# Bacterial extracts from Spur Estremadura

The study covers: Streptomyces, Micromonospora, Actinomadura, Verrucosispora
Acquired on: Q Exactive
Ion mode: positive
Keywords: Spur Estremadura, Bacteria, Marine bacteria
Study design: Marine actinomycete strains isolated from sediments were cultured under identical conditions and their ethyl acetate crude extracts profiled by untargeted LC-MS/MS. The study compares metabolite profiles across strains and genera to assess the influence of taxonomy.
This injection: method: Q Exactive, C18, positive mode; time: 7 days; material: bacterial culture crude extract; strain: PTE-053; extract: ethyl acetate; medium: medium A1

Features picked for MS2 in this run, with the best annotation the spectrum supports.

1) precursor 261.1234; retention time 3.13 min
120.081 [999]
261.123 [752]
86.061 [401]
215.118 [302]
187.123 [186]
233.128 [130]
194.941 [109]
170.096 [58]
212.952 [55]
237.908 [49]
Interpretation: Tentative: cyclo(-L-Phe-D-6-Hyp) (C14H16N2O3, [M+H]+), OC12CCCN1C(=O)C(Cc1ccccc1)NC2=O, or a close isomer.
Annotated peaks: 86.061: C4H8NO+; 120.081: C8H10N+; 170.096: C12H12N+ loss of C2H5NO3; 187.123: C12H15N2+ loss of C2H2O3; 215.118: C13H15N2O+ loss of CH2O2; 261.123: C14H17N2O3+ precursor

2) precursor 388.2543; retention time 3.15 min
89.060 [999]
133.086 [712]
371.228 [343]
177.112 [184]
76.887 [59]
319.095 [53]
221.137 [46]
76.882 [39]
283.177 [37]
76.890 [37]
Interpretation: Octaethylene glycol, OCCOCCOCCOCCOCCOCCOCCOCCO; C16H34O9, [M+NH4]+. No standard was run. Class: Organooxygen compounds. Estimated probability 0.90.
Ranked candidates for C16H34O9 [M+NH4]+: Octaethylene glycol, OCCOCCOCCOCCOCCOCCOCCOCCO (90%); none of these (10%)
Annotated peaks: 89.060: C4H9O2+ from *CCOCCO; 133.086: C6H13O3+ from *CCOCCOCCO; 177.112: C8H17O4+ from *CCOCCOCCOCCO; 371.228: C16H35O9+ loss of NH3

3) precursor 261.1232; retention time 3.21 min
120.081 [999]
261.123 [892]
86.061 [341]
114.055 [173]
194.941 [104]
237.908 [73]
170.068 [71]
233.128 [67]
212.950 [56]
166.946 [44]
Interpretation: Tentative: cyclo(Phe-4-Hyp) (C14H16N2O3, [M+H]+), O=C1NC(Cc2ccccc2)C(=O)N2CC(O)CC12, or a close isomer. The spectrum does not separate it from cyclo(-L-Phe-D-6-Hyp) (O=C1C(Cc2ccccc2)NC(=O)C2(O)CCCN12).
Annotated peaks: 114.055: C5H8NO2+; 120.081: C8H10N+; 233.128: C13H17N2O2+ loss of CO; 261.123: C14H17N2O3+ precursor

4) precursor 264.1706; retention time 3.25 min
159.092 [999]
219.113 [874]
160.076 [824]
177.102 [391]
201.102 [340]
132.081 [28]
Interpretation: Ion formula probably C14H22N3O2+. Estimated probability 0.58.
Annotated peaks: 159.092: C10H11N2+; 160.076: C10H10NO+; 177.102: C10H13N2O+ loss of C4H9NO; 201.102: C12H13N2O+ loss of C2H9NO; 219.113: C12H15N2O2+ loss of C2H7N

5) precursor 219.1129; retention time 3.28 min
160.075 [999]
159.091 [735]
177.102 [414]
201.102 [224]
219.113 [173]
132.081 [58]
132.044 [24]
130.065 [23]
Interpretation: The ion is C12H15N2O2+. Class: Indoles and derivatives. Estimated probability 1.00.
Annotated peaks: 132.081: C9H10N+ loss of C3H5NO2; 159.091: C10H11N2+ loss of C2H4O2; 160.075: C10H10NO+ loss of C2H5NO; 177.102: C10H13N2O+ loss of C2H2O; 201.102: C12H13N2O+ loss of H2O; 219.113: C12H15N2O2+ precursor

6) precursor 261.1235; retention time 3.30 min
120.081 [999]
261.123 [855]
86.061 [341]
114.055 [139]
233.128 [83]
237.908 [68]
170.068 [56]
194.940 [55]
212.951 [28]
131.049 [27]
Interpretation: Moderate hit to cyclo(Phe-4-Hyp), O=C1NC(Cc2ccccc2)C(=O)N2CC(O)CC12; C14H16N2O3 as [M+H]+. The formula is firmer than the structure. Could also be cyclo(-L-Phe-D-6-Hyp) (O=C1C(Cc2ccccc2)NC(=O)C2(O)CCCN12).
Annotated peaks: 114.055: C5H8NO2+; 120.081: C8H10N+; 131.049: C9H7O+; 233.128: C13H17N2O2+ loss of CO; 261.123: C14H17N2O3+ precursor

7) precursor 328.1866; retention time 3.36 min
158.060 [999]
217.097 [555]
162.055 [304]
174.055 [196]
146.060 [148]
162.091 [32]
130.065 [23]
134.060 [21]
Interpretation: Unassigned.

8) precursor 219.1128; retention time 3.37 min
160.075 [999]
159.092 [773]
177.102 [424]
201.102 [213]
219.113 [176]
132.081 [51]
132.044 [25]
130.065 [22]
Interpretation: The ion is C12H15N2O2+. Class: Indoles and derivatives. Estimated probability 1.00.
Annotated peaks: 132.081: C9H10N+ loss of C3H5NO2; 159.092: C10H11N2+ loss of C2H4O2; 160.075: C10H10NO+ loss of C2H5NO; 177.102: C10H13N2O+ loss of C2H2O; 201.102: C12H13N2O+ loss of H2O; 219.113: C12H15N2O2+ precursor

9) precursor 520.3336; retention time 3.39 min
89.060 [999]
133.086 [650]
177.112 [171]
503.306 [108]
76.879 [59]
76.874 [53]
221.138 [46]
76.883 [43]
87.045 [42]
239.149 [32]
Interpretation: C22H46O12, seen as [M+NH4]+. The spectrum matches undecaethylene glycol, C(COCCOCCOCCOCCOCCOCCO)OCCOCCOCCOCCO (MSI level 2). Compound class: Organic oxygen compounds / Organooxygen compounds.
Annotated peaks: 87.045: C4H7O2+; 89.060: C4H9O2+ from *CCOCCO; 133.086: C6H13O3+ from *CCOCCOCCO; 177.112: C8H17O4+ from *CCOCCOCCOCCO; 221.138: C10H21O5+ from *CCOCCOCCOCCOCCO; 503.306: C22H47O12+ loss of NH3

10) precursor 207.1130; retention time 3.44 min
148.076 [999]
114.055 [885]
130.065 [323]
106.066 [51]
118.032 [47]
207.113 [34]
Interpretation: The ion is C11H15N2O2+. Estimated probability 1.00.
Annotated peaks: 106.066: C7H8N+; 114.055: C5H8NO2+ loss of C6H7N; 130.065: C9H8N+ loss of C2H7NO2; 148.076: C9H10NO+ loss of C2H5NO; 207.113: C11H15N2O2+ precursor

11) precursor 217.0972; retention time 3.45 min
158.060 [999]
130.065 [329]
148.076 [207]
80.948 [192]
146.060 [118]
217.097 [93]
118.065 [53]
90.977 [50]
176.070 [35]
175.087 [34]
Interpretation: The ion is C12H13N2O2+. Estimated probability 1.00.
Annotated peaks: 118.065: C8H8N+ loss of C4H5NO2; 130.065: C9H8N+ loss of C3H5NO2; 146.060: C9H8NO+ loss of C3H5NO; 148.076: C9H10NO+ loss of C3H3NO; 158.060: C10H8NO+ loss of C2H5NO; 217.097: C12H13N2O2+ precursor

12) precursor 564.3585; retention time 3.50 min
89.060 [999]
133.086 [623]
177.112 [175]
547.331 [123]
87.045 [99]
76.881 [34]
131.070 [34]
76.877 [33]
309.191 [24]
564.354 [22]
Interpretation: Tentative: dodecaethylene glycol (C24H50O13, [M+NH4]+), C(COCCOCCO)OCCOCCOCCOCCOCCOCCOCCOCCOCCO, or a close isomer.
Annotated peaks: 87.045: C4H7O2+; 89.060: C4H9O2+; 131.070: C6H11O3+; 133.086: C6H13O3+; 177.112: C8H17O4+; 309.191: C14H29O7+; 547.331: C24H51O13+ loss of NH3; 564.354: C24H54NO13+ precursor

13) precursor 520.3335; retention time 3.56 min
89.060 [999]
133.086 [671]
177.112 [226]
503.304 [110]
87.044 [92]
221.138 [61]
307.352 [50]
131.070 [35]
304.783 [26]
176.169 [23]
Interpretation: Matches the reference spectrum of undecaethylene glycol. Formula C22H46O12, ion [M+NH4]+, structure OCCOCCOCCOCCOCCOCCOCCOCCOCCOCCOCCO.
Annotated peaks: 87.044: C4H7O2+; 89.060: C4H9O2+ from *CCOCCO; 131.070: C6H11O3+; 133.086: C6H13O3+ from *CCOCCOCCO; 177.112: C8H17O4+ from *CCOCCOCCOCCO; 221.138: C10H21O5+ from *CCOCCOCCOCCOCCO

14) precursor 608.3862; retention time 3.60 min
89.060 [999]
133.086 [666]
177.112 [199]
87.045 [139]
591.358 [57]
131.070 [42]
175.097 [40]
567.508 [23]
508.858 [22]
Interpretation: [M+NH4]+ of C26H54O14. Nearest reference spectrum HO-PEG13-OH, OCCOCCOCCOCCOCCOCCOCCOCCOCCOCCOCCOCCOCCO; the fit is partial, so an isomer is as likely.
Annotated peaks: 87.045: C4H7O2+; 89.060: C4H9O2+; 133.086: C6H13O3+; 177.112: C8H17O4+

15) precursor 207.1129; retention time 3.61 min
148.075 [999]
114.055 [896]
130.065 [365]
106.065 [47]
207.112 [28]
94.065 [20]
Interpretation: The ion is C11H15N2O2+. Estimated probability 1.00.
Annotated peaks: 106.065: C7H8N+; 114.055: C5H8NO2+ loss of C6H7N; 130.065: C9H8N+ loss of C2H7NO2; 148.075: C9H10NO+ loss of C2H5NO; 207.112: C11H15N2O2+ precursor

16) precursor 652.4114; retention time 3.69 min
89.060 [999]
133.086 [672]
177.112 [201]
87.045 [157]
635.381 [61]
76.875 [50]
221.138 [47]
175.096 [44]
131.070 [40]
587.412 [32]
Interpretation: Tentative: HO-PEG14-OH (C28H58O15, [M+NH4]+), OCCOCCOCCOCCOCCOCCOCCOCCOCCOCCOCCOCCOCCOCCO, or a close isomer.
Annotated peaks: 87.045: C4H7O2+; 89.060: C4H9O2+; 131.070: C6H11O3+; 133.086: C6H13O3+; 175.096: C8H15O4+; 177.112: C8H17O4+; 221.138: C10H21O5+

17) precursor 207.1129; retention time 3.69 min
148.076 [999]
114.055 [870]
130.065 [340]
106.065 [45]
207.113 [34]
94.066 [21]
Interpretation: The ion is C11H15N2O2+. Estimated probability 1.00.
Annotated peaks: 106.065: C7H8N+; 114.055: C5H8NO2+ loss of C6H7N; 130.065: C9H8N+ loss of C2H7NO2; 148.076: C9H10NO+ loss of C2H5NO; 207.113: C11H15N2O2+ precursor

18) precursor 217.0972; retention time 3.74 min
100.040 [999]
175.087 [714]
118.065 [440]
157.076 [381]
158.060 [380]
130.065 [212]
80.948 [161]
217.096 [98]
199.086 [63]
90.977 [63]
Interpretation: The ion is C12H13N2O2+. Estimated probability 1.00.
Annotated peaks: 100.040: C4H6NO2+; 118.065: C8H8N+ loss of C4H5NO2; 130.065: C9H8N+ loss of C3H5NO2; 157.076: C10H9N2+ loss of C2H4O2; 158.060: C10H8NO+ loss of C2H5NO; 175.087: C10H11N2O+ loss of C2H2O; 199.086: C12H11N2O+ loss of H2O; 217.096: C12H13N2O2+ precursor

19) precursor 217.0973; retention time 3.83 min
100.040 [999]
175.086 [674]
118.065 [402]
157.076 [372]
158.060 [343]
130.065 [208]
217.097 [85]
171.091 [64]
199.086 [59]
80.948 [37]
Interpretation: The ion is C12H13N2O2+. Class: Indoles and derivatives. Estimated probability 1.00.
Annotated peaks: 100.040: C4H6NO2+; 118.065: C8H8N+ loss of C4H5NO2; 130.065: C9H8N+ loss of C3H5NO2; 157.076: C10H9N2+ loss of C2H4O2; 158.060: C10H8NO+ loss of C2H5NO; 171.091: C11H11N2+ loss of CH2O2; 175.086: C10H11N2O+ loss of C2H2O; 199.086: C12H11N2O+ loss of H2O; 217.097: C12H13N2O2+ precursor

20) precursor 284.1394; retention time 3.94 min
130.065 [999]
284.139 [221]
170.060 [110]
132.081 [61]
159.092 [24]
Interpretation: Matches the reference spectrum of cyclo(L-Trp-L-Pro). Formula C16H17N3O2, ion [M+H]+, structure O=C1NC(Cc2c[nH]c3ccccc23)C(=O)N2CCCC12.
Annotated peaks: 130.065: C9H8N+ indolylmethyl (quinolinium); 132.081: C9H10N+ from *Cc1c[nH]c2ccccc12; 159.092: C10H11N2+ tryptophan immonium; 170.060: C11H8NO+; 284.139: C16H18N3O2+ precursor

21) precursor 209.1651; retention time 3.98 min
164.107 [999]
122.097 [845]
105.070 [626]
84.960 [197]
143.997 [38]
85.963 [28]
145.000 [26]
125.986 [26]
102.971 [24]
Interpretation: The ion is C12H21N2O+. Estimated probability 1.00.
Ranked candidates for C12H17NO [M+NH4]+: C4 0 N-Acyl 2-phenylethylamine, CCCC(=O)NCCc1ccccc1 (17%); N-Phenethylisobutyramide, CC(C)C(=O)NCCc1ccccc1 (3%); none of these (80%)
Annotated peaks: 105.070: C8H9+; 122.097: C8H12N+ loss of C4H9NO; 164.107: C10H14NO+ loss of C2H7N

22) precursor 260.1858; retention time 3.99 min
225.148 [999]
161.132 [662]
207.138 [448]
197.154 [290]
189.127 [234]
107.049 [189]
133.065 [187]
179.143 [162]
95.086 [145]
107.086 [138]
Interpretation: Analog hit: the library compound | CCCCCCC(O)CC=CC(=O)O | [M+CH3CN+H]+ | delta +18.0106 | +H2O. 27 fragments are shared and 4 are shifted. That gives C13H26NO4+. The formula is firmer than the structure.
Annotated peaks: 95.086: C7H11+; 107.049: C7H7O+; 107.086: C8H11+; 133.065: C9H9O+; 161.132: C12H17+ loss of CH9NO4; 179.143: C12H19O+ loss of CH7NO3; 189.127: C13H17O+ loss of H9NO3; 197.154: C12H21O2+ loss of CH5NO2; 207.138: C13H19O2+ loss of 2 H2O + NH3; 225.148: C13H21O3+ loss of H2O + NH3

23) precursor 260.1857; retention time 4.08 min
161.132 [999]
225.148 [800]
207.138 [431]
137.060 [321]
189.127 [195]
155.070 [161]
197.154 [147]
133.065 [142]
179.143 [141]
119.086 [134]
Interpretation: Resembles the [M+CH3CN+H]+ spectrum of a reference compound (CCCCCCC(O)CC=CC(=O)O, m/z 242.1751); the precursor differs by +H2O. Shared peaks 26, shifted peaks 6. That gives C13H26NO4+. The link is tentative.
Annotated peaks: 119.086: C9H11+; 133.065: C9H9O+; 137.060: C8H9O2+; 161.132: C12H17+ loss of CH9NO4; 179.143: C12H19O+ loss of CH7NO3; 189.127: C13H17O+ loss of H9NO3; 197.154: C12H21O2+ loss of CH5NO2; 207.138: C13H19O2+ loss of 2 H2O + NH3; 225.148: C13H21O3+ loss of H2O + NH3

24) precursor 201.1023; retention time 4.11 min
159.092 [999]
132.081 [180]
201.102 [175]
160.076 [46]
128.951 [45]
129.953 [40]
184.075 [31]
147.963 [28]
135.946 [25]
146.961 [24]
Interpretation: The ion is C12H13N2O+. Estimated probability 0.99.
Annotated peaks: 132.081: C9H10N+ loss of C3H3NO; 159.092: C10H11N2+ loss of C2H2O; 160.076: C10H10NO+ loss of C2H3N; 201.102: C12H13N2O+ precursor

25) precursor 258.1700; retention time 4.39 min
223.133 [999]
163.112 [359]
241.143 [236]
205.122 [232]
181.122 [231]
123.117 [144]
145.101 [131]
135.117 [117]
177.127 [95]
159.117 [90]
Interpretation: Ion C13H24NO4+, likely [M+NH4]+ of C13H20O4; structure open. Estimated probability 0.99.
Annotated peaks: 123.117: C9H15+; 135.117: C10H15+; 145.101: C11H13+; 159.117: C12H15+ loss of CH9NO4; 163.112: C11H15O+ loss of C2H9NO3; 177.127: C12H17O+ loss of CH7NO3; 181.122: C11H17O2+ loss of C2H7NO2; 205.122: C13H17O2+ loss of 2 H2O + NH3; 223.133: C13H19O3+ loss of H2O + NH3; 241.143: C13H21O4+ loss of NH3

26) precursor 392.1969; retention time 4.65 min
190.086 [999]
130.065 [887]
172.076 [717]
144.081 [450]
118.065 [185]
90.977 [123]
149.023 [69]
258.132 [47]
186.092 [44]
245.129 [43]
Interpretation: Ion C23H26N3O3+, likely [M+H]+ of C23H25N3O3; structure open. Estimated probability 0.98.
Ranked candidates for C23H25N3O3 [M+H]+: Colletotryptin D, CC(=O)NCCc1c(C(c2c[nH]c3ccccc23)C(O)CO)[nH]c2ccccc12 (50%); none of these (50%)
Annotated peaks: 118.065: C8H8N+; 130.065: C9H8N+; 144.081: C10H10N+; 149.023: C8H5O3+; 172.076: C11H10NO+; 186.092: C12H12NO+; 190.086: C11H12NO2+; 245.129: C14H17N2O2+

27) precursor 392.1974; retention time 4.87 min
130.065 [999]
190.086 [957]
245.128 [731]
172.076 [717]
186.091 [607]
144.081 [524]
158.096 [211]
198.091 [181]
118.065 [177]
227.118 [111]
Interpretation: Ion C23H26N3O3+, likely [M+H]+ of C23H25N3O3; structure open. Estimated probability 1.00.
Ranked candidates for C23H25N3O3 [M+H]+: Colletotryptin D, CC(=O)NCCc1c(C(c2c[nH]c3ccccc23)C(O)CO)[nH]c2ccccc12 (50%); none of these (50%)
Annotated peaks: 118.065: C8H8N+; 130.065: C9H8N+; 144.081: C10H10N+; 158.096: C11H12N+; 172.076: C11H10NO+; 186.091: C12H12NO+; 190.086: C11H12NO2+; 198.091: C13H12NO+; 227.118: C14H15N2O+; 245.128: C14H17N2O2+

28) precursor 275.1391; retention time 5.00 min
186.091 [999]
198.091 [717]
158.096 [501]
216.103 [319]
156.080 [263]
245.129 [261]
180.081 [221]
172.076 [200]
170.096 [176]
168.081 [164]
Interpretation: Ion C15H19N2O3+, likely [M+H]+ of C15H18N2O3; structure open. Estimated probability 0.74.
Annotated peaks: 156.080: C11H10N+; 158.096: C11H12N+; 168.081: C12H10N+; 170.096: C12H12N+; 172.076: C11H10NO+; 180.081: C13H10N+ loss of C2H9NO3; 186.091: C12H12NO+ loss of C3H7NO2; 198.091: C13H12NO+ loss of C2H7NO2; 216.103: C13H14NO2+ loss of C2H5NO; 245.129: C14H17N2O2+ loss of CH2O

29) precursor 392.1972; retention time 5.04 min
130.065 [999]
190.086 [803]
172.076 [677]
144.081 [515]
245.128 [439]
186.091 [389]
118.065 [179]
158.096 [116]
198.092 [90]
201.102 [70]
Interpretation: Ion C23H26N3O3+, likely [M+H]+ of C23H25N3O3; structure open. Estimated probability 1.00.
Ranked candidates for C23H25N3O3 [M+H]+: Colletotryptin D, CC(=O)NCCc1c(C(c2c[nH]c3ccccc23)C(O)CO)[nH]c2ccccc12 (50%); none of these (50%)
Annotated peaks: 118.065: C8H8N+; 130.065: C9H8N+; 144.081: C10H10N+; 158.096: C11H12N+; 172.076: C11H10NO+; 186.091: C12H12NO+; 190.086: C11H12NO2+; 198.092: C13H12NO+; 201.102: C12H13N2O+; 245.128: C14H17N2O2+

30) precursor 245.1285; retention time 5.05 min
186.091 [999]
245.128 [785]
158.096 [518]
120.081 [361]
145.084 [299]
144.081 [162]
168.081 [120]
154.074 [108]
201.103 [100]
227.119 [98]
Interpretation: The ion is C14H17N2O2+. Estimated probability 1.00.
Annotated peaks: 120.081: C8H10N+; 144.081: C10H10N+; 154.074: C7H10N2O2+•; 158.096: C11H12N+ loss of C3H5NO2; 168.081: C12H10N+ loss of C2H7NO2; 186.091: C12H12NO+ loss of C2H5NO; 201.103: C12H13N2O+ loss of C2H4O; 227.119: C14H15N2O+ loss of H2O; 245.128: C14H17N2O2+ precursor

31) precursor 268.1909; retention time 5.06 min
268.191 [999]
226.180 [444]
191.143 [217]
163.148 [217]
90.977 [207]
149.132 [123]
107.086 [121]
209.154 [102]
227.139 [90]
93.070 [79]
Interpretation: The ion is C15H26NO3+. Estimated probability 0.95.
Annotated peaks: 93.070: C7H9+; 107.086: C8H11+; 149.132: C11H17+; 163.148: C12H19+; 191.143: C13H19O+ loss of C2H7NO2; 209.154: C13H21O2+ loss of C2H5NO; 226.180: C13H24NO2+ loss of C2H2O; 268.191: C15H26NO3+ precursor

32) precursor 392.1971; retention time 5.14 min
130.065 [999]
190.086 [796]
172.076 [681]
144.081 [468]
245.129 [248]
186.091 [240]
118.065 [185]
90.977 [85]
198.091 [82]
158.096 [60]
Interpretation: Ion C23H26N3O3+, likely [M+H]+ of C23H25N3O3; structure open. Estimated probability 1.00.
Ranked candidates for C23H25N3O3 [M+H]+: Colletotryptin D, CC(=O)NCCc1c(C(c2c[nH]c3ccccc23)C(O)CO)[nH]c2ccccc12 (50%); none of these (50%)
Annotated peaks: 118.065: C8H8N+; 130.065: C9H8N+; 144.081: C10H10N+; 158.096: C11H12N+; 172.076: C11H10NO+; 186.091: C12H12NO+; 190.086: C11H12NO2+; 198.091: C13H12NO+; 245.129: C14H17N2O2+

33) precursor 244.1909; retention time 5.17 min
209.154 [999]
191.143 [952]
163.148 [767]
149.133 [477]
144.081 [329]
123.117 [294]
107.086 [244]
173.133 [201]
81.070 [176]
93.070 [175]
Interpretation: Ion C13H26NO3+, likely [M+NH4]+ of C13H22O3; structure open. Estimated probability 0.98.
Annotated peaks: 81.070: C6H9+; 93.070: C7H9+; 107.086: C8H11+; 123.117: C9H15+; 149.133: C11H17+ loss of C2H9NO3; 163.148: C12H19+ loss of CH7NO3; 173.133: C13H17+ loss of H9NO3; 191.143: C13H19O+ loss of 2 H2O + NH3; 209.154: C13H21O2+ loss of H2O + NH3

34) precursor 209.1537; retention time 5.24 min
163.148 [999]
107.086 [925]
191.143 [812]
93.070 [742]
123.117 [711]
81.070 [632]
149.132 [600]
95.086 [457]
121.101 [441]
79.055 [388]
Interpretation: The ion is C13H21O2+. Estimated probability 1.00.
Annotated peaks: 79.055: C6H7+; 81.070: C6H9+; 93.070: C7H9+; 95.086: C7H11+; 107.086: C8H11+; 121.101: C9H13+ loss of C4H8O2; 123.117: C9H15+ loss of C4H6O2; 149.132: C11H17+ loss of C2H4O2; 163.148: C12H19+ loss of CH2O2; 191.143: C13H19O+ loss of H2O

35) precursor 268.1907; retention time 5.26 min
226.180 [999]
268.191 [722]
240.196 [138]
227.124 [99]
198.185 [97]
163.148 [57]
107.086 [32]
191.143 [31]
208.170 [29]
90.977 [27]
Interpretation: The ion is C15H26NO3+. Estimated probability 0.99.
Annotated peaks: 163.148: C12H19+; 198.185: C12H24NO+ loss of C3H2O2; 226.180: C13H24NO2+ loss of C2H2O; 240.196: C14H26NO2+ loss of CO; 268.191: C15H26NO3+ precursor

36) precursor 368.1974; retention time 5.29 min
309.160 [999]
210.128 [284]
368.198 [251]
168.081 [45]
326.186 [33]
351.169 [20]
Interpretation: The ion is C21H26N3O3+. Estimated probability 0.97.
Annotated peaks: 168.081: C12H10N+; 210.128: C15H16N+; 309.160: C19H21N2O2+ loss of C2H5NO; 368.198: C21H26N3O3+ precursor

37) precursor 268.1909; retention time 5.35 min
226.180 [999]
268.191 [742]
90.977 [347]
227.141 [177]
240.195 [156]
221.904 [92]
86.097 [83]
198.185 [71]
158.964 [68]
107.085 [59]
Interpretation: The ion is C15H26NO3+. Estimated probability 0.99.
Annotated peaks: 86.097: C5H12N+; 107.085: C8H11+; 198.185: C12H24NO+ loss of C3H2O2; 226.180: C13H24NO2+ loss of C2H2O; 240.195: C14H26NO2+ loss of CO; 268.191: C15H26NO3+ precursor

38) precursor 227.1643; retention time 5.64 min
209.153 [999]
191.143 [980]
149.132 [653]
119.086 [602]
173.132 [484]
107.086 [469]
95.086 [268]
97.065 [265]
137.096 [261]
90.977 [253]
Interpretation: The ion is C13H23O3+. Estimated probability 1.00.
Annotated peaks: 95.086: C7H11+; 97.065: C6H9O+; 107.086: C8H11+; 119.086: C9H11+; 137.096: C9H13O+ loss of C4H10O2; 149.132: C11H17+ loss of C2H6O3; 173.132: C13H17+ loss of 3 H2O; 191.143: C13H19O+ loss of 2 H2O; 209.153: C13H21O2+ loss of H2O
